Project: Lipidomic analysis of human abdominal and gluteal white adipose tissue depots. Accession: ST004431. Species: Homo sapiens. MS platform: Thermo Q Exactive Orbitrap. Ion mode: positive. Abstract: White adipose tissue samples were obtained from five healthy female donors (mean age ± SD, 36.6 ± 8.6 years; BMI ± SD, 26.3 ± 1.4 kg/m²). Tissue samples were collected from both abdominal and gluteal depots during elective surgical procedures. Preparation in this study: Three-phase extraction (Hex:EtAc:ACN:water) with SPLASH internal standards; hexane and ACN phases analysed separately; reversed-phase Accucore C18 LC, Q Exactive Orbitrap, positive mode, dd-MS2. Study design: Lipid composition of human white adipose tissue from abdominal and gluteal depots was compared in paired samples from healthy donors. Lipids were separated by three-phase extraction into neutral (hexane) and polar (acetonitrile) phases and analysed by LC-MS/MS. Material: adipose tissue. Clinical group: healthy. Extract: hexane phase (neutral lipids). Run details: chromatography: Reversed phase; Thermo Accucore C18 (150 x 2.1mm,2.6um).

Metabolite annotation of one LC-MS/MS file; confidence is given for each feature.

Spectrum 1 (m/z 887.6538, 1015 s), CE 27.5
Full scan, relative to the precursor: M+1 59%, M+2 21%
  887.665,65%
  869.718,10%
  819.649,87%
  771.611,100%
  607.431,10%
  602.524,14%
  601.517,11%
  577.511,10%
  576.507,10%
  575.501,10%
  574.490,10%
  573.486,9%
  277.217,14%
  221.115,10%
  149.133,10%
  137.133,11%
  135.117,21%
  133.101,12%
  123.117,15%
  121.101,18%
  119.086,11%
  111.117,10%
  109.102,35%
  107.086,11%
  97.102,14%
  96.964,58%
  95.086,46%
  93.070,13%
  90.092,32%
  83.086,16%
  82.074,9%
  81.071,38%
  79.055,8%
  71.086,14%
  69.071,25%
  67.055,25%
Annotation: Best ion formula, uncertain: C55H92KO6+.
Annotated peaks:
  67.055 C5H7+
  69.071 C5H9+
  71.086 C5H11+
  79.055 C6H7+
  81.071 C6H9+
  83.086 C6H11+
  93.070 C7H9+
  95.086 C7H11+
  97.102 C7H13+
  107.086 C8H11+
  109.102 C8H13+
  111.117 C8H15+
  119.086 C9H11+
  133.101 C10H13+
  137.133 C10H17+
  277.217 C18H29O2+
  574.490 C39H67K+•
  576.507 C39H69K+•
  602.524 C41H71K+•
  771.611 C50H84KO3+
  887.665 precursor

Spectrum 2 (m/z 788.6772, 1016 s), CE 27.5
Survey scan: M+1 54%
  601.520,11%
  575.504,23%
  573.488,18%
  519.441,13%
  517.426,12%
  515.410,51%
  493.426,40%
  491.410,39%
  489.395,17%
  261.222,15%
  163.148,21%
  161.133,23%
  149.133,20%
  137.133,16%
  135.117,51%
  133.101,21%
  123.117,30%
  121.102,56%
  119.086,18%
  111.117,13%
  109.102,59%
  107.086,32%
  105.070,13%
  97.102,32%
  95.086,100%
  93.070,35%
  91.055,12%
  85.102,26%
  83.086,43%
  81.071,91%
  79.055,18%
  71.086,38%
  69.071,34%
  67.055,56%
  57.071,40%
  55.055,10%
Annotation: Lipid: TG 46:4 (C49H86O6, [M+NH4]+).
Annotated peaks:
  55.055 C4H7+
  57.071 C4H9+
  67.055 C5H7+
  69.071 C5H9+
  71.086 C5H11+
  79.055 C6H7+
  81.071 C6H9+
  83.086 C6H11+
  85.102 C6H13+
  91.055 C7H7+
  93.070 C7H9+
  95.086 C7H11+
  97.102 C7H13+
  105.070 C8H9+
  107.086 C8H11+
  109.102 C8H13+
  111.117 C8H15+
  119.086 C9H11+
  133.101 C10H13+
  137.133 C10H17+
  161.133 C12H17+
  163.148 C12H19+
  261.222 C18H29O+
  489.395 C31H53O4+
  491.410 C31H55O4+
  493.426 C31H57O4+
  515.410 C33H55O4+
  517.426 C33H57O4+
  519.441 C33H59O4+
  575.504 C37H67O4+
  601.520 C39H69O4+

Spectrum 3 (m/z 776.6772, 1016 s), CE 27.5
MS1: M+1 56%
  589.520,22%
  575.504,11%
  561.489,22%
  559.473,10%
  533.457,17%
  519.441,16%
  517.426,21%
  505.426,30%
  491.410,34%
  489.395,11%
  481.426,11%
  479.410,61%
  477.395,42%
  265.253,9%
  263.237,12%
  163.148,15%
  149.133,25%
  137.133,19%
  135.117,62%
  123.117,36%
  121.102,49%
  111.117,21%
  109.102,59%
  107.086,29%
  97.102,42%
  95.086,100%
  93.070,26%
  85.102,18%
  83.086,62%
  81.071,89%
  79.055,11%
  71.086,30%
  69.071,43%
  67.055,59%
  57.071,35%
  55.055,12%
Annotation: Lipid: TG 45:3 (C48H86O6, [M+NH4]+).
Annotated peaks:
  55.055 C4H7+
  57.071 C4H9+
  67.055 C5H7+
  69.071 C5H9+
  71.086 C5H11+
  79.055 C6H7+
  81.071 C6H9+
  83.086 C6H11+
  85.102 C6H13+
  93.070 C7H9+
  95.086 C7H11+
  97.102 C7H13+
  107.086 C8H11+
  109.102 C8H13+
  111.117 C8H15+
  137.133 C10H17+
  163.148 C12H19+
  477.395 C30H53O4+
  479.410 C30H55O4+
  481.426 C30H57O4+
  489.395 C31H53O4+
  491.410 C31H55O4+
  505.426 C32H57O4+
  517.426 C33H57O4+
  519.441 C33H59O4+
  533.457 C34H61O4+
  561.489 C36H65O4+
  589.520 C38H69O4+

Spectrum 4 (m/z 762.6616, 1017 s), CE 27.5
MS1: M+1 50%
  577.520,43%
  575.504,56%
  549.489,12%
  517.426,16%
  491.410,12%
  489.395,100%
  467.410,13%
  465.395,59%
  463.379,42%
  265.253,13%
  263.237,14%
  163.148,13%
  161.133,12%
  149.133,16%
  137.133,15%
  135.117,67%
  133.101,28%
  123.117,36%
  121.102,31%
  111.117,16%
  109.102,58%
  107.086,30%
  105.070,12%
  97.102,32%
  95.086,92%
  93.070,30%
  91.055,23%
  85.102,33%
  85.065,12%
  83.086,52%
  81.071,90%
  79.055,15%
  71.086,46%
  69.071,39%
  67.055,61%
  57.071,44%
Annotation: [M+NH4]+ of TG 44:3, C47H84O6 (rule-based lipid annotation). Only the total of carbons and double bonds is known.
Annotated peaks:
  57.071 C4H9+
  67.055 C5H7+
  69.071 C5H9+
  71.086 C5H11+
  79.055 C6H7+
  81.071 C6H9+
  83.086 C6H11+
  85.065 C5H9O+
  85.102 C6H13+
  91.055 C7H7+
  93.070 C7H9+
  95.086 C7H11+
  97.102 C7H13+
  105.070 C8H9+
  107.086 C8H11+
  109.102 C8H13+
  111.117 C8H15+
  133.101 C10H13+
  137.133 C10H17+
  161.133 C12H17+
  163.148 C12H19+
  263.237 C18H31O+
  265.253 C18H33O+
  463.379 C29H51O4+
  465.395 C29H53O4+
  467.410 C29H55O4+
  489.395 C31H53O4+
  491.410 C31H55O4+
  517.426 C33H57O4+
  549.489 C35H65O4+
  575.504 C37H67O4+
  577.520 C37H69O4+

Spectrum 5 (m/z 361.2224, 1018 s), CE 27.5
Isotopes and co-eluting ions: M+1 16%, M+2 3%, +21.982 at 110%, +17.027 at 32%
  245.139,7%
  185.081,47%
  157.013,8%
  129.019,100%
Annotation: Level 2: Tributyl citrate | C18H32O7 | [M+H]+ | CCCCOC(=O)CC(O)(CC(=O)OCCCC)C(=O)OCCCC.
Annotated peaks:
  129.019 C5H5O4+
  157.013 C6H5O5+
  185.081 C9H13O4+

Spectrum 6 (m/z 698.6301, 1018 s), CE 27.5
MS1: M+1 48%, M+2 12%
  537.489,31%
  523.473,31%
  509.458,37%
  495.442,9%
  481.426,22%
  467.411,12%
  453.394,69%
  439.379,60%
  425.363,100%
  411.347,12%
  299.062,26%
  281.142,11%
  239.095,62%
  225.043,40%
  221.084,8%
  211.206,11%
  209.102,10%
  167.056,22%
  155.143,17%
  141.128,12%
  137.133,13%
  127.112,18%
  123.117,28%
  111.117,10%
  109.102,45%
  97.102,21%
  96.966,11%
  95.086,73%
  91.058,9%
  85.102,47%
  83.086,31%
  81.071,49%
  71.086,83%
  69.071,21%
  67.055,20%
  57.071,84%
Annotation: Ion formula C42H84NO6+; adduct and structure open. Confidence 1.00.
Annotated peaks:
  57.071 C4H9+
  67.055 C5H7+
  69.071 C5H9+
  71.086 C5H11+
  81.071 C6H9+
  83.086 C6H11+
  85.102 C6H13+
  95.086 C7H11+
  97.102 C7H13+
  109.102 C8H13+
  111.117 C8H15+
  127.112 C8H15O+
  137.133 C10H17+
  141.128 C9H17O+
  155.143 C10H19O+
  167.056 C5H11O6+
  209.102 C8H17O6+
  211.206 C14H27O+
  425.363 C26H49O4+
  439.379 C27H51O4+
  453.394 C28H53O4+
  467.411 C29H55O4+
  481.426 C30H57O4+
  495.442 C31H59O4+
  509.458 C32H61O4+
  523.473 C33H63O4+
  537.489 C34H65O4+

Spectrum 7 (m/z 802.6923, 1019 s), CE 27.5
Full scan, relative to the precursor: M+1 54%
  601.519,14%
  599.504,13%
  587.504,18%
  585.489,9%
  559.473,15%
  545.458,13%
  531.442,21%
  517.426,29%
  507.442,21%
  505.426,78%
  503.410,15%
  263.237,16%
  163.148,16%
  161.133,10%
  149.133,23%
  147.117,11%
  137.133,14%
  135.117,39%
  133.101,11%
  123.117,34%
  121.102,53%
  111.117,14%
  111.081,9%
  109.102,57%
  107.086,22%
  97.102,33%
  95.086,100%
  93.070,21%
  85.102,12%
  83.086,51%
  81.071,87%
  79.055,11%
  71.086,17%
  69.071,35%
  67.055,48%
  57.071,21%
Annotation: triacylglycerol; TG 47:4; C50H88O6; [M+NH4]+.
Annotated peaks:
  57.071 C4H9+
  67.055 C5H7+
  69.071 C5H9+
  71.086 C5H11+
  79.055 C6H7+
  81.071 C6H9+
  83.086 C6H11+
  85.102 C6H13+
  93.070 C7H9+
  95.086 C7H11+
  97.102 C7H13+
  107.086 C8H11+
  109.102 C8H13+
  111.081 C7H11O+
  111.117 C8H15+
  133.101 C10H13+
  137.133 C10H17+
  147.117 C11H15+
  161.133 C12H17+
  163.148 C12H19+
  263.237 C18H31O+
  503.410 C32H55O4+
  505.426 C32H57O4+
  507.442 C32H59O4+
  517.426 C33H57O4+
  531.442 C34H59O4+
  545.458 C35H61O4+
  559.473 C36H63O4+
  585.489 C38H65O4+
  587.504 C38H67O4+

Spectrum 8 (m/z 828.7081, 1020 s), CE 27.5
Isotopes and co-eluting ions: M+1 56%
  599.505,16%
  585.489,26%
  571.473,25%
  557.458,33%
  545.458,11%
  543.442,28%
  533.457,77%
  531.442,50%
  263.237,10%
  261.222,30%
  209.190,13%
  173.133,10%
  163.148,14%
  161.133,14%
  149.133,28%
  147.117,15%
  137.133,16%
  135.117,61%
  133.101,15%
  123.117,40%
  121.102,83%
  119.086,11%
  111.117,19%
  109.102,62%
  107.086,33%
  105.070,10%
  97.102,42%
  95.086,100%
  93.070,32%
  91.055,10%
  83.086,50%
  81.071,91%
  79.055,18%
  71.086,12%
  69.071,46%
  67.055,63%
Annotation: Lipid: TG 49:5 (C52H90O6, [M+NH4]+).
Annotated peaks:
  67.055 C5H7+
  69.071 C5H9+
  71.086 C5H11+
  79.055 C6H7+
  81.071 C6H9+
  83.086 C6H11+
  91.055 C7H7+
  93.070 C7H9+
  95.086 C7H11+
  97.102 C7H13+
  105.070 C8H9+
  107.086 C8H11+
  109.102 C8H13+
  111.117 C8H15+
  119.086 C9H11+
  133.101 C10H13+
  137.133 C10H17+
  147.117 C11H15+
  161.133 C12H17+
  163.148 C12H19+
  173.133 C13H17+
  209.190 C14H25O+
  261.222 C18H29O+
  531.442 C34H59O4+
  533.457 C34H61O4+
  543.442 C35H59O4+
  545.458 C35H61O4+
  557.458 C36H61O4+
  571.473 C37H63O4+
  585.489 C38H65O4+
  599.505 C39H67O4+

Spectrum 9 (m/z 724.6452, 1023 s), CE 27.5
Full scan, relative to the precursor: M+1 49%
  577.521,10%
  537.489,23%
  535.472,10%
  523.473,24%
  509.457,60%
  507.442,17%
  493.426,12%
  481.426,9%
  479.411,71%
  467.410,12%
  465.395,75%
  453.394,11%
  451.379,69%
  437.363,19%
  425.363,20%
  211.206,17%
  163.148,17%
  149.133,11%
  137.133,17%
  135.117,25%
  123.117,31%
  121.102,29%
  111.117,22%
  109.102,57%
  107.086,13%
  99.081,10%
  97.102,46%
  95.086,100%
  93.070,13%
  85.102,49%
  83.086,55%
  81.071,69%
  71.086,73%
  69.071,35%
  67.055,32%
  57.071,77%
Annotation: Lipid: TG 41:1 (C44H82O6, [M+NH4]+).
Annotated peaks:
  57.071 C4H9+
  67.055 C5H7+
  69.071 C5H9+
  71.086 C5H11+
  81.071 C6H9+
  83.086 C6H11+
  85.102 C6H13+
  93.070 C7H9+
  95.086 C7H11+
  97.102 C7H13+
  99.081 C6H11O+
  107.086 C8H11+
  109.102 C8H13+
  111.117 C8H15+
  137.133 C10H17+
  163.148 C12H19+
  211.206 C14H27O+
  425.363 C26H49O4+
  437.363 C27H49O4+
  451.379 C28H51O4+
  465.395 C29H53O4+
  467.410 C29H55O4+
  479.411 C30H55O4+
  481.426 C30H57O4+
  507.442 C32H59O4+
  509.457 C32H61O4+
  523.473 C33H63O4+
  537.489 C34H65O4+
  577.521 C37H69O4+

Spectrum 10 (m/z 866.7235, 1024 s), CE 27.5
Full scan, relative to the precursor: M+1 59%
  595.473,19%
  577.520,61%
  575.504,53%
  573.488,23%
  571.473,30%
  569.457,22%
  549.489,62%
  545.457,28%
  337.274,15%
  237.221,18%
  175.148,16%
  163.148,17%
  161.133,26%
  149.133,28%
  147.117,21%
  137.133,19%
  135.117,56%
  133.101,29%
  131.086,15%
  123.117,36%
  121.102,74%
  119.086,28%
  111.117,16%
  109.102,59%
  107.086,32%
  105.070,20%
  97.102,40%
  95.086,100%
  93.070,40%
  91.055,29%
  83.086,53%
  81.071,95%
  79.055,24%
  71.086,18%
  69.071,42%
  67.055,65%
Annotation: Level 3: TG 52:7 | C55H92O6 | [M+NH4]+.
Annotated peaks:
  67.055 C5H7+
  69.071 C5H9+
  71.086 C5H11+
  79.055 C6H7+
  81.071 C6H9+
  83.086 C6H11+
  91.055 C7H7+
  93.070 C7H9+
  95.086 C7H11+
  97.102 C7H13+
  105.070 C8H9+
  107.086 C8H11+
  109.102 C8H13+
  111.117 C8H15+
  119.086 C9H11+
  131.086 C10H11+
  133.101 C10H13+
  137.133 C10H17+
  147.117 C11H15+
  161.133 C12H17+
  163.148 C12H19+
  175.148 C13H19+
  237.221 C16H29O+
  545.457 C35H61O4+
  549.489 C35H65O4+
  569.457 C37H61O4+
  571.473 C37H63O4+
  575.504 C37H67O4+
  595.473 C39H63O4+

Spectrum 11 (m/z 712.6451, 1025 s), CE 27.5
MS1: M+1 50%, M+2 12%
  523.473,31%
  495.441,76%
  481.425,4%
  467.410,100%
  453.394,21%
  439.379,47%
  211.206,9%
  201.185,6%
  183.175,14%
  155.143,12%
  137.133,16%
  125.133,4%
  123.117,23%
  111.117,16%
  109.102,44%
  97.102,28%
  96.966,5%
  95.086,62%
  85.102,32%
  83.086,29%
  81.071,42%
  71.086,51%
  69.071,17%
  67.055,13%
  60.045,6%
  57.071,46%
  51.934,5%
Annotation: triacylglycerol; TG 40:0; C43H82O6; [M+NH4]+. Only the total of carbons and double bonds is known.
Annotated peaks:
  57.071 C4H9+
  60.045 C2H6NO+
  67.055 C5H7+
  69.071 C5H9+
  71.086 C5H11+
  81.071 C6H9+
  83.086 C6H11+
  85.102 C6H13+
  95.086 C7H11+
  97.102 C7H13+
  109.102 C8H13+
  111.117 C8H15+
  125.133 C9H17+
  137.133 C10H17+
  155.143 C10H19O+
  183.175 C12H23O+
  201.185 C12H25O2+
  211.206 C14H27O+
  439.379 C27H51O4+
  467.410 C29H55O4+
  495.441 C31H59O4+
  523.473 C33H63O4+

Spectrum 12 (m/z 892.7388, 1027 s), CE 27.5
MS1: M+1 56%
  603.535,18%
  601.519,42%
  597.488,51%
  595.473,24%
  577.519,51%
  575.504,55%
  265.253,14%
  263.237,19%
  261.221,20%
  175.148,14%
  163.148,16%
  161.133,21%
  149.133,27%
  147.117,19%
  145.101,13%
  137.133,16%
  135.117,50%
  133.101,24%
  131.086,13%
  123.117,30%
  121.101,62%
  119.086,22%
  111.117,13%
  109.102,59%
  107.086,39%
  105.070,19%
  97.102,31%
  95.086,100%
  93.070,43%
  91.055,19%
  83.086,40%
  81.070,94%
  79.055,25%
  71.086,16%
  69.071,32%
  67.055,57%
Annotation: Level 3: TG 54:8 | C57H94O6 | [M+NH4]+.
Annotated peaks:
  67.055 C5H7+
  69.071 C5H9+
  71.086 C5H11+
  79.055 C6H7+
  81.070 C6H9+
  83.086 C6H11+
  91.055 C7H7+
  93.070 C7H9+
  95.086 C7H11+
  97.102 C7H13+
  105.070 C8H9+
  107.086 C8H11+
  109.102 C8H13+
  111.117 C8H15+
  119.086 C9H11+
  131.086 C10H11+
  133.101 C10H13+
  137.133 C10H17+
  145.101 C11H13+
  147.117 C11H15+
  161.133 C12H17+
  163.148 C12H19+
  175.148 C13H19+

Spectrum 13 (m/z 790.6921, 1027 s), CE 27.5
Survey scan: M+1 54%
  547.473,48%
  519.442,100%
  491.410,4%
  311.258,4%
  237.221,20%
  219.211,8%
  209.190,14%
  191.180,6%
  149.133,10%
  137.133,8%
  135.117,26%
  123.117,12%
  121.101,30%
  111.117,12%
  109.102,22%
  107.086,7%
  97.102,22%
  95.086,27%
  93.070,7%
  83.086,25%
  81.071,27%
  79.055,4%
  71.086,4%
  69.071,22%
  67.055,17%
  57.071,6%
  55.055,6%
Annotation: Level 3: TG 46:3 | C49H88O6 | [M+NH4]+.
Annotated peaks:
  55.055 C4H7+
  57.071 C4H9+
  67.055 C5H7+
  69.071 C5H9+
  71.086 C5H11+
  79.055 C6H7+
  81.071 C6H9+
  83.086 C6H11+
  93.070 C7H9+
  95.086 C7H11+
  97.102 C7H13+
  107.086 C8H11+
  109.102 C8H13+
  111.117 C8H15+
  137.133 C10H17+
  191.180 C14H23+
  209.190 C14H25O+
  219.211 C16H27+
  491.410 C31H55O4+
  519.442 C33H59O4+
  547.473 C35H63O4+

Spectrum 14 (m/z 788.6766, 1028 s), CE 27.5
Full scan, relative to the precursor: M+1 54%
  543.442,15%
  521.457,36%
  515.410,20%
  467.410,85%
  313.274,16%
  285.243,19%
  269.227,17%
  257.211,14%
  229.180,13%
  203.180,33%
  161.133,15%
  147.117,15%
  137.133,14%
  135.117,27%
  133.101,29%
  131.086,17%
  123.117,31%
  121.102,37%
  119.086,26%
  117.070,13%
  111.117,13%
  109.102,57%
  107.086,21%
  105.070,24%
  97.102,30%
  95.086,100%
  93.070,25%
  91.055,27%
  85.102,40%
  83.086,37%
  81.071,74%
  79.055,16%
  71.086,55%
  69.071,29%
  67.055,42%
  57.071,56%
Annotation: C49H90NO6+; most likely C49H86O6 as [M+NH4]+. No structure assigned. Confidence 0.97.
Annotated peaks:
  57.071 C4H9+
  67.055 C5H7+
  69.071 C5H9+
  71.086 C5H11+
  79.055 C6H7+
  81.071 C6H9+
  83.086 C6H11+
  85.102 C6H13+
  91.055 C7H7+
  93.070 C7H9+
  95.086 C7H11+
  97.102 C7H13+
  105.070 C8H9+
  107.086 C8H11+
  109.102 C8H13+
  111.117 C8H15+
  117.070 C9H9+
  119.086 C9H11+
  131.086 C10H11+
  133.101 C10H13+
  137.133 C10H17+
  147.117 C11H15+
  161.133 C12H17+
  203.180 C15H23+
  229.180 C13H25O3+
  257.211 C15H29O3+
  269.227 C20H29+
  467.410 C29H55O4+
  515.410 C33H55O4+
  521.457 C33H61O4+
  543.442 C35H59O4+

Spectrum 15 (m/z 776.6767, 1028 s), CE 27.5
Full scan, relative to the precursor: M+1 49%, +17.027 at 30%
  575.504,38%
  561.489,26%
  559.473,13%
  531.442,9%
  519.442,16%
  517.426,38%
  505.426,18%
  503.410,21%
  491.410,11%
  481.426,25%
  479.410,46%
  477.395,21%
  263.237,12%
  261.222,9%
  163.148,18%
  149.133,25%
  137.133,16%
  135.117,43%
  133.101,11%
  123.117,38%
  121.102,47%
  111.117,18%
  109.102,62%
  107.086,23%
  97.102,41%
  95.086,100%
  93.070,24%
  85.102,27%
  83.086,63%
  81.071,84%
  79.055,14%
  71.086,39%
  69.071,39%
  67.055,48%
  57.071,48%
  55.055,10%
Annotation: triacylglycerol; TG 45:3; C48H86O6; [M+NH4]+.
Annotated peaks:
  55.055 C4H7+
  57.071 C4H9+
  67.055 C5H7+
  69.071 C5H9+
  71.086 C5H11+
  79.055 C6H7+
  81.071 C6H9+
  83.086 C6H11+
  85.102 C6H13+
  93.070 C7H9+
  95.086 C7H11+
  97.102 C7H13+
  107.086 C8H11+
  109.102 C8H13+
  111.117 C8H15+
  133.101 C10H13+
  137.133 C10H17+
  163.148 C12H19+
  261.222 C18H29O+
  477.395 C30H53O4+
  479.410 C30H55O4+
  481.426 C30H57O4+
  491.410 C31H55O4+
  503.410 C32H55O4+
  505.426 C32H57O4+
  517.426 C33H57O4+
  519.442 C33H59O4+
  531.442 C34H59O4+
  559.473 C36H63O4+
  561.489 C36H65O4+
  575.504 C37H67O4+

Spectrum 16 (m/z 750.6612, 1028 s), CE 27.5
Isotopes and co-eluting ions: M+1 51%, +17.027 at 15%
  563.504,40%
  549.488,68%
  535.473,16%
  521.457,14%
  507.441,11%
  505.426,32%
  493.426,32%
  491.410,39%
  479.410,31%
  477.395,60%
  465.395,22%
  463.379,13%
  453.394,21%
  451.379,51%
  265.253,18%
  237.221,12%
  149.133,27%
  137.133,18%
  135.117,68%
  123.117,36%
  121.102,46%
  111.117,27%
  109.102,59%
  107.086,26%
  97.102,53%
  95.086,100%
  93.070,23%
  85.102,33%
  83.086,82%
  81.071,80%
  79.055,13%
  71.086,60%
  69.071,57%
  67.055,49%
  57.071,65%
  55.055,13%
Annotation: [M+NH4]+ of TG 43:2, C46H84O6 (rule-based lipid annotation). Only the total of carbons and double bonds is known.
Annotated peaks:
  55.055 C4H7+
  57.071 C4H9+
  67.055 C5H7+
  69.071 C5H9+
  71.086 C5H11+
  79.055 C6H7+
  81.071 C6H9+
  83.086 C6H11+
  85.102 C6H13+
  93.070 C7H9+
  95.086 C7H11+
  97.102 C7H13+
  107.086 C8H11+
  109.102 C8H13+
  111.117 C8H15+
  137.133 C10H17+
  463.379 C29H51O4+
  465.395 C29H53O4+
  477.395 C30H53O4+
  479.410 C30H55O4+
  491.410 C31H55O4+
  493.426 C31H57O4+
  505.426 C32H57O4+
  549.488 C35H65O4+

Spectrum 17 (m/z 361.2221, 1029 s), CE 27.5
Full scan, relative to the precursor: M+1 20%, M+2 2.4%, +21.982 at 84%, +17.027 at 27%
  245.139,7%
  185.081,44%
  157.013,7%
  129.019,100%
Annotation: Neutral formula C18H32O7 ([M+H]+); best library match Tributyl citrate, SMILES CCCCOC(=O)CC(O)(CC(=O)OCCCC)C(=O)OCCCC.
Annotated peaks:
  129.019 C5H5O4+
  157.013 C6H5O5+
  185.081 C9H13O4+

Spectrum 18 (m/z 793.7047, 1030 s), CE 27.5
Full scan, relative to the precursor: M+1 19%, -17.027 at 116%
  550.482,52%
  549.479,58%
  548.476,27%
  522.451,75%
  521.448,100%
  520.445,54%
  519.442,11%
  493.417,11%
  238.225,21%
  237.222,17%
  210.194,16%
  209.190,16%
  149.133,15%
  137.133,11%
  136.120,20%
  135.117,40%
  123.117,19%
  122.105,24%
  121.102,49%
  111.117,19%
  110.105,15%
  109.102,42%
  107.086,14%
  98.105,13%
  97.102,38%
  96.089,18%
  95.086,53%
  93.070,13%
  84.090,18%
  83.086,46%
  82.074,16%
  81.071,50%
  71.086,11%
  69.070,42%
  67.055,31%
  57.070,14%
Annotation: Ion formula C48H93N2O6+; adduct and structure open. This ion alone may not settle the call. Confidence 0.94.
Annotated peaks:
  57.070 C4H9+
  67.055 C5H7+
  69.070 C5H9+
  71.086 C5H11+
  81.071 C6H9+
  83.086 C6H11+
  93.070 C7H9+
  95.086 C7H11+
  97.102 C7H13+
  107.086 C8H11+
  109.102 C8H13+
  111.117 C8H15+
  137.133 C10H17+
  209.190 C14H25O+
  237.222 C16H29O+
  519.442 C33H59O4+
  521.448 C32H59NO4+•
  549.479 C34H63NO4+•
